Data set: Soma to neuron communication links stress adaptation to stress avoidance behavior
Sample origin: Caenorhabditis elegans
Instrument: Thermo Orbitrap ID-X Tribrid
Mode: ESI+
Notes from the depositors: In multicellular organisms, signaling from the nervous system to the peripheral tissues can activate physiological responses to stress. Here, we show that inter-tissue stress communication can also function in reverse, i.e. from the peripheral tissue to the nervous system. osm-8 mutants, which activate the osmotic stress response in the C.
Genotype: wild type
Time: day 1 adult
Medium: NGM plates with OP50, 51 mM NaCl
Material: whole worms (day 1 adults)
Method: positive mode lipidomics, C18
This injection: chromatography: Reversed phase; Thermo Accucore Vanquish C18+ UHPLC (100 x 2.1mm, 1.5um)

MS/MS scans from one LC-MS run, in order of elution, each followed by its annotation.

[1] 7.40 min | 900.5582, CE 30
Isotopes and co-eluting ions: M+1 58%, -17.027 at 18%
strong (>30%): 339.2895 [C21H39O3+] 623.5032 [C41H67O4+]
medium (5-30%): 95.0856 [C7H11+] 97.1011 [C7H13+] 105.0698 [C8H9+] 107.0854 [C8H11+] 109.1011 [C8H13+] 117.0702 [C9H9+] 119.0857 [C9H11+] 121.1018 [C9H13+] 131.0858 [C10H11+] 135.1167 [C10H15+] 201.1637 [C15H21+] 265.2506 340.2939 623.6263 624.5065
weak (<5%): 133.1012 [C10H13+] 159.1158 267.2112 741.2255
Call: PI 38:6, C47H79O13P, [M+NH4]+; phosphatidylinositol by its class-specific fragments. Only the total of carbons and double bonds is known.

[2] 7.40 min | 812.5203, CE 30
strong (>30%): 184.0732 629.4545
medium (5-30%): 86.0964 [C5H12N+] 146.9817 [C2H5NaO4P+] 630.4544 753.4494
weak (<5%): 185.0777
Call: Ion formula C45H76NNaO8P+; adduct and structure open. Class: Glycerophospholipids. Estimated probability 0.98.

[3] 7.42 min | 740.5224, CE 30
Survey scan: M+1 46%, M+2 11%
strong (>30%): 184.0733 [C5H15NO4P+]
Call: Ion formula probably C41H75NO8P+.

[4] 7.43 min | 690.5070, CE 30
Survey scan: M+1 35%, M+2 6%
strong (>30%): 184.0731 [C5H15NO4P+]
Call: Ion formula C37H73NO8P+; adduct and structure open. Estimated probability 0.99.

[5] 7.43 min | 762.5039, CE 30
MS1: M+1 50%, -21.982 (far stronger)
strong (>30%): 184.0731
medium (5-30%): 86.0964 [C5H12N+] 146.9817 [C2H5NaO4P+] 581.4440 595.4745
Call: Ion formula C41H74NNaO8P+; adduct and structure open. Class: Glycerophospholipids. This ion alone may not settle the call. Estimated probability 0.97.

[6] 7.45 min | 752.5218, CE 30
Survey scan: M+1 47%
strong (>30%): 184.0733 [C5H15NO4P+]
Call: Lipid PC 34:5 (C42H74NO8P, [M+H]+); chains and positions are not fixed. Estimated probability 0.99.

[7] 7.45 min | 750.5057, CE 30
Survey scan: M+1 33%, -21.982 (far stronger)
strong (>30%): 146.9817 [C2H5NaO4P+] 184.0734 567.4324
medium (5-30%): 86.0967 [C5H12N+] 117.1255 282.1571 322.0480 407.9702 593.3986 691.4299 [C37H65NaO8P+]
Call: Ion formula C40H74NNaO8P+; adduct and structure open. Class: Glycerophospholipids. Estimated probability 0.98.

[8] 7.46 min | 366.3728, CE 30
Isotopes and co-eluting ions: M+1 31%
strong (>30%): 284.2948 [C18H38NO+] 366.3729 [precursor]
medium (5-30%): 101.9853 114.9654 298.2285 353.3283
Call: Ion formula C24H48NO+; adduct and structure open. Estimated probability 0.93.

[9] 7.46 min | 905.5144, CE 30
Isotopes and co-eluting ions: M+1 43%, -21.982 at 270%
strong (>30%): 283.0190 [C6H13NaO9P+] 645.4868 [C43H65O4+]
medium (5-30%): 175.9493 184.0722 623.5007
Call: C47H79NaO13P+; most likely C47H79O13P as [M+Na]+. No structure assigned. Class: Glycerophospholipids. Estimated probability 0.95.

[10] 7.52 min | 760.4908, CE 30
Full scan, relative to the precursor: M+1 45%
strong (>30%): 93.0697 [C7H9+] 335.2580 [C21H35O3+] 619.4708 [C41H63O4+]
medium (5-30%): 81.0698 [C6H9+] 91.0540 [C7H7+] 95.0852 [C7H11+] 105.0697 [C8H9+] 107.0854 [C8H11+] 109.1010 [C8H13+] 117.0697 [C9H9+] 119.0850 [C9H11+] 121.1010 [C9H13+] 131.0852 [C10H11+] 133.1008 [C10H13+] 135.1167 [C10H15+] 145.1007 [C11H13+] 147.1165 [C11H15+] 159.1172 [C12H15+] 161.1326 [C12H17+] 163.1479 [C12H19+] 173.1320 [C13H17+] 184.0736 [C5H15NO4P+] 201.1635 [C15H21+] 243.2100 [C18H27+] 328.2620 [C22H34NO+] 359.2578 [C23H35O3+] 620.4730
weak (<5%): 157.1017 [C12H13+]
Call: Ion formula C43H71NO8P+; adduct and structure open. Class: Glycerophospholipids. Estimated probability 1.00.

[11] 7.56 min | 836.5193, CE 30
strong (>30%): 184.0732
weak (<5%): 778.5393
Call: Ion formula C47H76NNaO8P+; adduct and structure open. Class: Glycerophospholipids. This ion alone may not settle the call. Estimated probability 0.97.

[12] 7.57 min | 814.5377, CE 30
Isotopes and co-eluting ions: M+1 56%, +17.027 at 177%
strong (>30%): 170.0576 [C4H13NO4P+] 184.0731 [C5H15NO4P+] 361.2739 [C23H37O3+] 645.4874 [C43H65O4+]
medium (5-30%): 86.0966 [C5H12N+] 91.0539 [C7H7+] 93.0700 [C7H9+] 95.0852 [C7H11+] 105.0694 [C8H9+] 107.0857 [C8H11+] 109.1010 [C8H13+] 117.0697 [C9H9+] 119.0856 [C9H11+] 121.1011 [C9H13+] 131.0852 [C10H11+] 133.1010 [C10H13+] 135.1169 [C10H15+] 145.1017 [C11H13+] 147.1170 [C11H15+] 159.1170 [C12H15+] 161.1324 [C12H17+] 201.1645
weak (<5%): 146.9824 157.1016 171.1166 173.1328 524.3221 646.4876
Call: C47H77NO8P+; most likely C47H76NO8P as [M+H]+. No structure assigned. Class: Glycerophospholipids. Estimated probability 0.99.
Possible structures for C47H76NO8P [M+H]+ (probability): CCC=CCC=CCC=CCC=CCC=CCCCC(=O)OC(COC(=O)CCCCCCC=CCC=CCC=CCC=CCC)COP(=O)(O)OCCN(C)C 0.30; other 0.70
